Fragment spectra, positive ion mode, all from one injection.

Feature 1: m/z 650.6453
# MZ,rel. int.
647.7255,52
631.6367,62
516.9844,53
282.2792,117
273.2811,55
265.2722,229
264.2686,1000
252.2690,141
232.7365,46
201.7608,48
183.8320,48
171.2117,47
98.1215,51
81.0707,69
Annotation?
Level 3: Cer 18:1;O2/24:0 | C42H83NO3 | [M+H]+. Double-bond positions are not determined. Retention time: 474 s.
Fragment ions: 81.0707 C6H9+ | 171.2117 C12H27+ | 252.2690 C17H34N+ | 264.2686 C18H34N+ | 282.2792 C18H36NO+

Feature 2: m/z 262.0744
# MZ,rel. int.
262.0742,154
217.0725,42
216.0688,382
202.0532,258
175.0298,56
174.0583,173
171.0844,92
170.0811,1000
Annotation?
Ion formula C10H16NO5S+; adduct and structure open. Likely class: Carboxylic acids and derivatives. Estimated probability 0.97. Retention time: 183 s.
Structure candidates for C10H17NO6S [M+H-H2O]+, most likely first: O=C(O)CCCC(NC(CCS)C(=O)O)C(=O)O (6%) | CSCCC(NC(CCC(=O)O)C(=O)O)C(=O)O (4%) | other (90%)
Fragment ions: 170.0811 C8H12NO3+ loss of C2H4O2S | 174.0583 C7H12NO2S+ loss of C3H4O3 | 202.0532 C8H12NO3S+ loss of C2H4O2 | 216.0688 C9H14NO3S+ loss of CH2O2 | 262.0742 C10H16NO5S+ (precursor)

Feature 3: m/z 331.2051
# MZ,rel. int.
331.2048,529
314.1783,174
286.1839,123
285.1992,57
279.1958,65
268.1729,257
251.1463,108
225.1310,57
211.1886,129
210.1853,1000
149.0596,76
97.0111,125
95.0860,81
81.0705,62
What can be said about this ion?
Ion formula C16H31N2O3S+; adduct and structure open. Likely class: Carboxylic acids and derivatives. Estimated probability 0.96. Retention time: 200 s.
Fragment ions: 81.0705 C6H9+ | 95.0860 C7H11+ | 97.0111 C5H5S+ | 149.0596 C9H9O2+ loss of C7H22N2OS | 210.1853 C13H24NO+ loss of C3H7NO2S | 225.1310 C13H21OS+ loss of C3H10N2O2 | 251.1463 C15H23OS+ loss of CH8N2O2 | 268.1729 C15H26NOS+ loss of CH5NO2 | 286.1839 C15H28NO2S+ loss of CH3NO | 331.2048 C16H31N2O3S+ (precursor)

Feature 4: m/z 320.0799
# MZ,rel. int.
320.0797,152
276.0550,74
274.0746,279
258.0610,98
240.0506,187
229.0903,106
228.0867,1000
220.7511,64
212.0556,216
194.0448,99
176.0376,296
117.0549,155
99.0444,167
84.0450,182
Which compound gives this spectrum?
Formula C12H17NO7S ([M+H]+), rings plus double bonds: 5. No structure assigned. Retention time: 106 s.
Fragment ions: 84.0450 C4H6NO+ | 99.0444 C5H7O2+ | 117.0549 C5H9O3+ | 176.0376 C6H10NO3S+ loss of C6H8O4 | 194.0448 C9H8NO4+ loss of C3H10O3S | 212.0556 C9H10NO5+ loss of C3H8O2S | 228.0867 C10H14NO5+ loss of C2H4O2S | 240.0506 C10H10NO6+ loss of C2H8OS | 258.0610 C10H12NO7+ loss of C2H6S | 274.0746 C11H16NO5S+ loss of CH2O2 | 276.0550 C10H14NO6S+ loss of C2H4O | 320.0797 C12H18NO7S+ (precursor)

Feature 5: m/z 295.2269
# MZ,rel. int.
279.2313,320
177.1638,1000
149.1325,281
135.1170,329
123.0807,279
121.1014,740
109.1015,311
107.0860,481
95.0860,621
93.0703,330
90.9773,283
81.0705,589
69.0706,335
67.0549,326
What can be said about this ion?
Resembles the [M+H]+ spectrum of FA 18:2;O (m/z 297.2424); the precursor differs by -H2. Ion C18H31O3+, neutral C18H30O3. The scaffold is a hypothesis. Retention time: 269 s.
Fragment ions: 67.0549 C5H7+ | 69.0706 C5H9+ | 81.0705 C6H9+ | 93.0703 C7H9+ | 95.0860 C7H11+ | 107.0860 C8H11+ loss of C10H20O3 | 109.1015 C8H13+ loss of C10H18O3 | 121.1014 C9H13+ loss of C9H18O3 | 123.0807 C8H11O+ loss of C10H20O2 | 135.1170 C10H15+ loss of C8H16O3 | 149.1325 C11H17+ loss of C7H14O3

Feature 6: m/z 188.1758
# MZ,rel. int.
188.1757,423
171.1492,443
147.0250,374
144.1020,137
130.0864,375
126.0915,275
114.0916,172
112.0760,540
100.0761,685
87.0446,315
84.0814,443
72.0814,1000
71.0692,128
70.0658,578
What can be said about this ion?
Likely formula C9H21N3O ([M+H]+, ion C9H22N3O+). Estimated probability 0.95. Retention time: 14 s.
Structure candidates for C9H21N3O [M+H]+, most likely first: N1-Acetylspermidine, CC(=O)NCCCNCCCCN (9%) | N8-Acetylspermidine, CC(=O)NCCCCNCCCN (6%) | other (85%)
Fragment ions: 70.0658 C4H8N+ loss of C5H14N2O | 72.0814 C4H10N+ loss of C5H12N2O | 84.0814 C5H10N+ loss of C4H12N2O | 100.0761 C5H10NO+ loss of C4H12N2 | 114.0916 C6H12NO+ loss of C3H10N2 | 171.1492 C9H19N2O+ loss of NH3 | 188.1757 C9H22N3O+ (precursor)

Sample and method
Source: Homo sapiens
MS platform: Q Exactive
Study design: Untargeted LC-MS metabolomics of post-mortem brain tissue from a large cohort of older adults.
Material: brain tissue
Project: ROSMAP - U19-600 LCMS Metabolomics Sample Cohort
